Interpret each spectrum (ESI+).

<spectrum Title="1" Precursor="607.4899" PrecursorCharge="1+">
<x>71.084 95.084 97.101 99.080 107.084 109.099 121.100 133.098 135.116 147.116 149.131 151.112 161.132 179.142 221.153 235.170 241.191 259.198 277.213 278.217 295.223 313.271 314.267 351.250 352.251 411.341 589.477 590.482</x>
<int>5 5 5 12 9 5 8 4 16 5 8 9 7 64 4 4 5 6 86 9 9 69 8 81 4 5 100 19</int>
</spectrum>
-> Ion formula probably C37H67O6+. It comes off at 17.3 min.
Peak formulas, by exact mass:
589.477 C37H65O5+ loss of H2O
351.250 C21H35O4+
313.271 C19H37O3+
179.142 C12H19O+
161.132 C12H17+
151.112 C10H15O+
147.116 C11H15+
135.116 C10H15+
107.084 C8H11+
99.080 C6H11O+
97.101 C7H13+
95.084 C7H11+
71.084 C5H11+

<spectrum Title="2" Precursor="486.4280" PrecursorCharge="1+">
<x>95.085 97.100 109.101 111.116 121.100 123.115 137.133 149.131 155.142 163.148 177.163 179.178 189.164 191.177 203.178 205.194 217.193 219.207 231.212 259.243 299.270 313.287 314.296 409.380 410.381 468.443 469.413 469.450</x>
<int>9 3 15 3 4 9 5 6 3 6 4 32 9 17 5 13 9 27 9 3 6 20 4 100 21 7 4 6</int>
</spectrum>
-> Likely formula C32H52O2 ([M+NH4]+, ion C32H56NO2+). Likely class: Prenol lipids. It comes off at 19.0 min.
Ranked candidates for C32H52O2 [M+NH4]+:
18% lupeol acetate, C=C(C)C1CCC2(C)CCC3(C)C(CCC4C5(C)CCC(OC(C)=O)C(C)(C)C5CCC43C)C12
12% taraxasterol acetate, C=C1CCC2(C)CCC3(C)C(CCC4C5(C)CCC(OC(C)=O)C(C)(C)C5CCC43C)C2C1C
9% Germanicol acetate, CC(=O)OC1CCC2(C)C(CCC3(C)C2CCC2C4=CC(C)(C)CCC4(C)CCC23C)C1(C)C
61% not listed
Peak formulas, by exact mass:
409.380 C30H49+ loss of C2H7NO2
313.287 C23H37+ loss of C9H19NO2
299.270 C22H35+ loss of C10H21NO2
217.193 C16H25+
205.194 C15H25+
203.178 C15H23+
179.178 C13H23+
163.148 C12H19+
123.115 C9H15+
109.101 C8H13+
95.085 C7H11+

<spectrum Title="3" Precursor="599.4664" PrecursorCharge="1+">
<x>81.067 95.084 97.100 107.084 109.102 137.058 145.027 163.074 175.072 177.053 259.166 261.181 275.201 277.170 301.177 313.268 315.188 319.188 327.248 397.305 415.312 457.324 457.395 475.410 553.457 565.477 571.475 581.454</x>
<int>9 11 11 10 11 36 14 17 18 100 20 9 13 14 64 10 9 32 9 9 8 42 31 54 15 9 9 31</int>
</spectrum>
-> Likely formula C38H62O5 ([M+H]+, ion C38H63O5+). It comes off at 17.5 min.
Peak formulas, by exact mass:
581.454 C38H61O4+ loss of H2O
553.457 C37H61O3+ loss of CH2O2
475.410 C31H55O3+ loss of C7H8O2
319.188 C19H27O4+
301.177 C19H25O3+
177.053 C10H9O3+
163.074 C10H11O2+
145.027 C9H5O2+
137.058 C8H9O2+
107.084 C8H11+
97.100 C7H13+
95.084 C7H11+

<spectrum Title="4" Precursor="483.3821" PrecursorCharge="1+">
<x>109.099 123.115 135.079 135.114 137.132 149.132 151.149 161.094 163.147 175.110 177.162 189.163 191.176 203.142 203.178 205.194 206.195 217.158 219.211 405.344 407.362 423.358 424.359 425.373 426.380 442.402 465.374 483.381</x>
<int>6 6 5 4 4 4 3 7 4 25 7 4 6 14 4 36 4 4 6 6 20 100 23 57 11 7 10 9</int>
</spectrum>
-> Likely formula C32H50O3 ([M+H]+, ion C32H51O3+). It comes off at 17.3 min.
Peak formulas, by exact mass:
483.381 C32H51O3+ (precursor)
425.373 C30H49O+ loss of C2H2O2
423.358 C30H47O+ loss of C2H4O2
217.158 C15H21O+
205.194 C15H25+
203.178 C15H23+
203.142 C14H19O+
189.163 C14H21+
177.162 C13H21+
175.110 C12H15O+
135.079 C9H11O+

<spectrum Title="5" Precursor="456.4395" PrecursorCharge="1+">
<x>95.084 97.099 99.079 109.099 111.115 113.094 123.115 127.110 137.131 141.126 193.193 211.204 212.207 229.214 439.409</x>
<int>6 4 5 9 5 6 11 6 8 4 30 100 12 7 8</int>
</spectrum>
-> Likely formula C28H54O3 ([M+NH4]+, ion C28H58NO3+). It comes off at 17.6 min.
Peak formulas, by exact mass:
229.214 C14H29O2+
211.204 C14H27O+
193.193 C14H25+
137.131 C10H17+
127.110 C8H15O+
123.115 C9H15+
113.094 C7H13O+
99.079 C6H11O+
95.084 C7H11+

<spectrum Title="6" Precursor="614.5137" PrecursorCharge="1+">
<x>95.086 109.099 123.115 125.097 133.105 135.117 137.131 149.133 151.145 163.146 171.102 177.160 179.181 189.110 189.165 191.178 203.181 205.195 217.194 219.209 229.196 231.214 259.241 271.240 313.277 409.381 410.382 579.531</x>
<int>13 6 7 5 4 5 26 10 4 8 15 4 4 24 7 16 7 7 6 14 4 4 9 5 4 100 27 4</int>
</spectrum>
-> Likely formula C39H64O4 ([M+NH4]+, ion C39H68NO4+). Likely class: Prenol lipids. It comes off at 18.3 min.
Peak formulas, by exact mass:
409.381 C30H49+
271.240 C20H31+
259.241 C19H31+
219.209 C16H27+
217.194 C16H25+
189.110 C9H17O4+
163.146 C12H19+
137.131 C10H17+
135.117 C10H15+
123.115 C9H15+

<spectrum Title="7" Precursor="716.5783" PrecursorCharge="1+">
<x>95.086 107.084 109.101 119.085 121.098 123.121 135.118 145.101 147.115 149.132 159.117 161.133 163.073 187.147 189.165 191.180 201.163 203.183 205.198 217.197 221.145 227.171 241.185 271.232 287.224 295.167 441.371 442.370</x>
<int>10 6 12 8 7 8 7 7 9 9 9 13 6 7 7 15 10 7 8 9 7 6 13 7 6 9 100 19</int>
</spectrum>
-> Ion formula C44H78NO6+; adduct and structure open. It comes off at 18.0 min.
Peak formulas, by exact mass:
441.371 C30H49O2+
295.167 C20H23O2+
201.163 C15H21+
187.147 C14H19+
159.117 C12H15+
119.085 C9H11+
107.084 C8H11+
95.086 C7H11+

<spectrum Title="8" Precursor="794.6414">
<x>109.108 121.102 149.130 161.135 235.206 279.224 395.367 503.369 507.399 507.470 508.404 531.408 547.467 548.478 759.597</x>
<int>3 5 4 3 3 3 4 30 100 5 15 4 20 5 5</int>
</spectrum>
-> Not annotated. It comes off at 19.0 min.

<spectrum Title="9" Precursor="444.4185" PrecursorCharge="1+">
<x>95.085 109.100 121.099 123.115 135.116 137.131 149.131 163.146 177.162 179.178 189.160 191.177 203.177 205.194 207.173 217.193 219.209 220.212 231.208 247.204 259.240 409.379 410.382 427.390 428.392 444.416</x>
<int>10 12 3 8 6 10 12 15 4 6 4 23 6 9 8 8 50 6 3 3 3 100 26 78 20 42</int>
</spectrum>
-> Likely formula C30H50O ([M+NH4]+, ion C30H54NO+). It comes off at 17.2 min.
Ranked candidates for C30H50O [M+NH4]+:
11% beta-amyrin, CC1(C)CCC2(C)CCC3(C)C(=CCC4C5(C)CCC(O)C(C)(C)C5CCC43C)C2C1
4% CC(C)C1=C2CCC3(C)C(CCC4C5(C)CCC(O)C(C)(C)C5CCC43C)C2(C)CC1
85% not listed
Peak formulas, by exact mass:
444.416 C30H54NO+ (precursor)
427.390 C30H51O+ loss of NH3
409.379 C30H49+ loss of H2O + NH3
219.209 C16H27+
217.193 C16H25+
207.173 C14H23O+
205.194 C15H25+
203.177 C15H23+
179.178 C13H23+
177.162 C13H21+
163.146 C12H19+
137.131 C10H17+
135.116 C10H15+
123.115 C9H15+
109.100 C8H13+
95.085 C7H11+

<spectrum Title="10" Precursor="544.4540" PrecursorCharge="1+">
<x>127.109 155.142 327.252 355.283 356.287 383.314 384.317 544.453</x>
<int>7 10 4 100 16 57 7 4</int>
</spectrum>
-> Likely formula C31H58O6 ([M+NH4]+, ion C31H62NO6+). Likely class: Glycerolipids. It comes off at 18.2 min.
Peak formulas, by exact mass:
544.453 C31H62NO6+ (precursor)
383.314 C23H43O4+ loss of C8H19NO2
355.283 C21H39O4+ loss of C10H23NO2
327.252 C19H35O4+
155.142 C10H19O+

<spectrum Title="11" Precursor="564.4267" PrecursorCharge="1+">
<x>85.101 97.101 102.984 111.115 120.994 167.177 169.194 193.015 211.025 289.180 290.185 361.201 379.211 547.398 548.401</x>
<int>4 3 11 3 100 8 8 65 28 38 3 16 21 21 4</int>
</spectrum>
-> Ion formula C30H62NO6S+; adduct and structure open. Likely class: Carboxylic acids and derivatives. It comes off at 17.0 min.
Peak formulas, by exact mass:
547.398 C30H59O6S+ loss of NH3
379.211 C18H35O6S+ loss of C12H27N
289.180 C15H29O3S+
193.015 C6H9O5S+
169.194 C12H25+
167.177 C12H23+
120.994 C3H5O3S+
102.984 C3H3O2S+

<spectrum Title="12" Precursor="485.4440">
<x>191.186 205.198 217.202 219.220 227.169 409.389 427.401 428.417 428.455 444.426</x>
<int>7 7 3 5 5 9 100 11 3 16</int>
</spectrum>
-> Unassigned. It comes off at 18.3 min.

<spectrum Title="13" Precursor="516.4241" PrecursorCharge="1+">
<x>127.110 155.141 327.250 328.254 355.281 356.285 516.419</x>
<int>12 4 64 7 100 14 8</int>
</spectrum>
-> Likely formula C29H54O6 ([M+NH4]+, ion C29H58NO6+). Likely class: Glycerolipids. It comes off at 17.2 min.
Peak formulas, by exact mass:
516.419 C29H58NO6+ (precursor)
355.281 C21H39O4+ loss of C8H19NO2
327.250 C19H35O4+ loss of C10H23NO2
127.110 C8H15O+

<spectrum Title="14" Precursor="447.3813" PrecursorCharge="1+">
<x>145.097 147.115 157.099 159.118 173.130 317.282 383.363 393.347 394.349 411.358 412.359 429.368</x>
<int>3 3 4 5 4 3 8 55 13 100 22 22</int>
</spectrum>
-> Likely formula C29H50O3 ([M+H]+, ion C29H51O3+). Likely class: Steroids and steroid derivatives. It comes off at 17.4 min.
Peak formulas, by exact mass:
429.368 C29H49O2+ loss of H2O
411.358 C29H47O+ loss of 2 H2O
393.347 C29H45+ loss of 3 H2O

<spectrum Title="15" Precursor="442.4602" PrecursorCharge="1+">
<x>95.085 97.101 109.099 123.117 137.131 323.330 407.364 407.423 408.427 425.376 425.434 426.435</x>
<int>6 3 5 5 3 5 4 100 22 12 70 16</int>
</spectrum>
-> Likely formula C28H56O2 ([M+NH4]+, ion C28H60NO2+). Likely class: Fatty Acyls. It comes off at 18.1 min.
Peak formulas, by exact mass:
425.434 C28H57O2+ loss of NH3
407.423 C28H55O+ loss of H2O + NH3
123.117 C9H15+
95.085 C7H11+

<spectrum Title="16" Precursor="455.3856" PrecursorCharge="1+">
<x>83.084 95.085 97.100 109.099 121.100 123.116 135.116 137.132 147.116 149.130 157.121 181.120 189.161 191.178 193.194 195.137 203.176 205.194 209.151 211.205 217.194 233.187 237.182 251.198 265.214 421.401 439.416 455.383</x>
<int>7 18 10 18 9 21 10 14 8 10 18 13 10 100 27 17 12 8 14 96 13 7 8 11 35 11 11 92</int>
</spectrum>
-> Ion formula C31H51O2+; adduct and structure open. It comes off at 17.7 min.
Peak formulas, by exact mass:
455.383 C31H51O2+ (precursor)
265.214 C17H29O2+ loss of C14H22
251.198 C16H27O2+
233.187 C16H25O+
217.194 C16H25+
211.205 C14H27O+
209.151 C13H21O2+
205.194 C15H25+
195.137 C12H19O2+
193.194 C14H25+
181.120 C11H17O2+
157.121 C9H17O2+
147.116 C11H15+
137.132 C10H17+
135.116 C10H15+
123.116 C9H15+
97.100 C7H13+
95.085 C7H11+

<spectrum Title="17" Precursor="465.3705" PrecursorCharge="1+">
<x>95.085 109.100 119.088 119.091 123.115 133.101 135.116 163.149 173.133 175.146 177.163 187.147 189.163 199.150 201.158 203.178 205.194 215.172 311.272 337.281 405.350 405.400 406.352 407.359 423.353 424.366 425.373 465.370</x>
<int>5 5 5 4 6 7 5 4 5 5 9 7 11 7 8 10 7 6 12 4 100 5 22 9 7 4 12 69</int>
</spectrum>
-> Ion formula C32H49O2+; adduct and structure open. It comes off at 17.4 min.
Peak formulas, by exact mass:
465.370 C32H49O2+ (precursor)
405.350 C30H45+ loss of C2H4O2
311.272 C23H35+ loss of C9H14O2
205.194 C15H25+
203.178 C15H23+
189.163 C14H21+
187.147 C14H19+
177.163 C13H21+
135.116 C10H15+
133.101 C10H13+
109.100 C8H13+
95.085 C7H11+

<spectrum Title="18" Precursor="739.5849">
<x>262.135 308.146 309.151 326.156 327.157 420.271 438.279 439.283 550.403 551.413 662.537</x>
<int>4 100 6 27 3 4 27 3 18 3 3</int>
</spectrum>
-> No confident match or formula. It comes off at 17.6 min.

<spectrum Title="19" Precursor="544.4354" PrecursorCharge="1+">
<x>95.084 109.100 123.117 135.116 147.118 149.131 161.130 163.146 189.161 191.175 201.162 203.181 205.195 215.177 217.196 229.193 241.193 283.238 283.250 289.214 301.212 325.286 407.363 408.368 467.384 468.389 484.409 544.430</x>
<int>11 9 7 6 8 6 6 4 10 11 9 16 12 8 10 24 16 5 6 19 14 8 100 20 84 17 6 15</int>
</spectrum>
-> Likely formula C34H54O4 ([M+NH4]+, ion C34H58NO4+). It comes off at 17.3 min.
Peak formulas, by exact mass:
544.430 C34H58NO4+ (precursor)
467.384 C32H51O2+ loss of C2H7NO2
407.363 C30H47+ loss of C4H11NO4
325.286 C24H37+
289.214 C19H29O2+
241.193 C18H25+
229.193 C17H25+
215.177 C16H23+
201.162 C15H21+
163.146 C12H19+
135.116 C10H15+
123.117 C9H15+
109.100 C8H13+
95.084 C7H11+

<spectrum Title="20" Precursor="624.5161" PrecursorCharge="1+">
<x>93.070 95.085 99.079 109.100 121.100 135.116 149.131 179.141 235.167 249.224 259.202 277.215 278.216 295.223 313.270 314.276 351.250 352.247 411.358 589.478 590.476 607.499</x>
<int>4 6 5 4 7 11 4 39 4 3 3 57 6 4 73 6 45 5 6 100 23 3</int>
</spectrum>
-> Ion formula C37H70NO6+; adduct and structure open. Likely class: Glycerolipids. It comes off at 17.3 min.
Peak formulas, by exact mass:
590.476 C36H64NO5+ loss of CH6O
589.478 C37H65O5+ loss of H2O + NH3
352.247 C20H34NO4+
351.250 C21H35O4+
277.215 C18H29O2+
235.167 C15H23O2+
179.141 C12H19O+
135.116 C10H15+
99.079 C6H11O+
95.085 C7H11+

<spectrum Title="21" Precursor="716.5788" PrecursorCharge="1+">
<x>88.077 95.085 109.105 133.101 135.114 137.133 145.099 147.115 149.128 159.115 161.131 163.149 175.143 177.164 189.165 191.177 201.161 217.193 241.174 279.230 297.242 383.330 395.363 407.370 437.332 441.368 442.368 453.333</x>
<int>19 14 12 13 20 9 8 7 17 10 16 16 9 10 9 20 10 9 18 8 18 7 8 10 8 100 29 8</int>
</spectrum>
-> Ion formula C44H78NO6+; adduct and structure open. It comes off at 17.5 min.
Peak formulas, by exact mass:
441.368 C30H49O2+
395.363 C29H47+
297.242 C18H33O3+
279.230 C18H31O2+
217.193 C16H25+
161.131 C12H17+
159.115 C12H15+
147.115 C11H15+
133.101 C10H13+
95.085 C7H11+

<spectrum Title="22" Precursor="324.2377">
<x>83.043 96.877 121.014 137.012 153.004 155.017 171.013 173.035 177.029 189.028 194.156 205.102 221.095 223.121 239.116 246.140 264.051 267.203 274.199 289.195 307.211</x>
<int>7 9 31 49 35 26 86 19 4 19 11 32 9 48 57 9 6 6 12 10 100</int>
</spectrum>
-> Unassigned. It comes off at 17.3 min.

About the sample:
Species: Euphorbia abdelkuri
Instrument: maXis
Extract: ethyl acetate then acetonitrile
Material: whole plant, pooled specimens
Method: LC-MS/MS reverse phase C18, ESI positive, qTOF maXis II
Setting: botanical garden greenhouse
Study: Metabolomic profiles of 43 Euphorbia species
Tags: Euphorbia, LC-MS
MassIVE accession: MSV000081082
